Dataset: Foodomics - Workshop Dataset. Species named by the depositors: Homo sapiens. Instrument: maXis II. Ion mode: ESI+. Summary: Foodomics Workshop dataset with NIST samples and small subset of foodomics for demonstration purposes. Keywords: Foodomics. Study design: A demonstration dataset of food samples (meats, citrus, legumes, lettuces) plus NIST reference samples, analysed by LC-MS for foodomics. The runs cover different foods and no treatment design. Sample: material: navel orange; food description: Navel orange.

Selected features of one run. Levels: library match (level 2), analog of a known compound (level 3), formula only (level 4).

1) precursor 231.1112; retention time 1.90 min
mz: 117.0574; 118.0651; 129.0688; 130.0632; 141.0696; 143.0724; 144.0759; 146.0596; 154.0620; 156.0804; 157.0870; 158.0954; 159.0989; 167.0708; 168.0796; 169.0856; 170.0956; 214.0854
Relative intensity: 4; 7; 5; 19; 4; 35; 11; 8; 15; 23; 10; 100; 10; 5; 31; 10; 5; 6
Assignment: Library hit: Tetrahydroharman-3-carboxylic acid; C13H14N2O2; [M+H]+; CC1NC(C(=O)O)Cc2c1[nH]c1ccccc21.
Fragment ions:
118.0651 C8H8N+
130.0632 C9H8N+ indolylmethyl (quinolinium)
143.0724 C10H9N+•
146.0596 C9H8NO+
156.0804 C11H10N+
158.0954 C11H12N+
168.0796 C12H10N+
170.0956 C12H12N+
214.0854 C13H12NO2+

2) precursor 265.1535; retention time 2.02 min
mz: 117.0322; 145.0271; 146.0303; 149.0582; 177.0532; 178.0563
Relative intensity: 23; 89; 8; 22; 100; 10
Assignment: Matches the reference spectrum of Feruloylputrescine. Formula C14H20N2O3, ion [M+H]+, structure COc1cc(C=CC(=O)NCCCCN)ccc1O.
Fragment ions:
117.0322 C8H5O+
145.0271 C9H5O2+
149.0582 C9H9O2+ (piece *C=Cc1ccc(O)c(OC)c1)
177.0532 C10H9O3+ feruloyl acylium

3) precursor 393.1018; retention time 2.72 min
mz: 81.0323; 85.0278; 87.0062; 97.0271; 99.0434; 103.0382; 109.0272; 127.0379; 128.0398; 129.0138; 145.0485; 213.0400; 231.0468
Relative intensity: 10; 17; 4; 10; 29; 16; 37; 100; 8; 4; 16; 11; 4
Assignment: Composition C15H21O12+; not identified further. (p = 0.98).
Fragment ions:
81.0323 C5H5O+
85.0278 C4H5O2+
87.0062 C3H3O3+
97.0271 C5H5O2+
99.0434 C5H7O2+
103.0382 C4H7O3+
109.0272 C6H5O2+
127.0379 C6H7O3+
145.0485 C6H9O4+
231.0468 C9H11O7+

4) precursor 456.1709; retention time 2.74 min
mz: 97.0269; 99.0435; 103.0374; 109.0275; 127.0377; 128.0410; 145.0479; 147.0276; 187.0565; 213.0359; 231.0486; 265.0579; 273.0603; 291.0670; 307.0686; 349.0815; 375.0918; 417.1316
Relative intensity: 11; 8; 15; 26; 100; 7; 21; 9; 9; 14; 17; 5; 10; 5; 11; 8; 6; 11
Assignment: Ion C17H30NO13+, likely [M+NH4]+ of C17H26O13; structure open. (p = 0.96).
Fragment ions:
97.0269 C5H5O2+
99.0435 C5H7O2+
103.0374 C4H7O3+
109.0275 C6H5O2+
127.0377 C6H7O3+
145.0479 C6H9O4+
147.0276 C5H7O5+
231.0486 C9H11O7+
291.0670 C11H15O9+
307.0686 C14H13NO7+•
375.0918 C15H19O11+

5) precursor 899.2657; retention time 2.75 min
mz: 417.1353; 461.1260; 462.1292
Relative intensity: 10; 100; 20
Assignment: Ion C34H52NaO26+, likely [2M+Na]+ of C17H26O13; structure open. Another ion of the same compound would help confirm this. (p = 0.90)
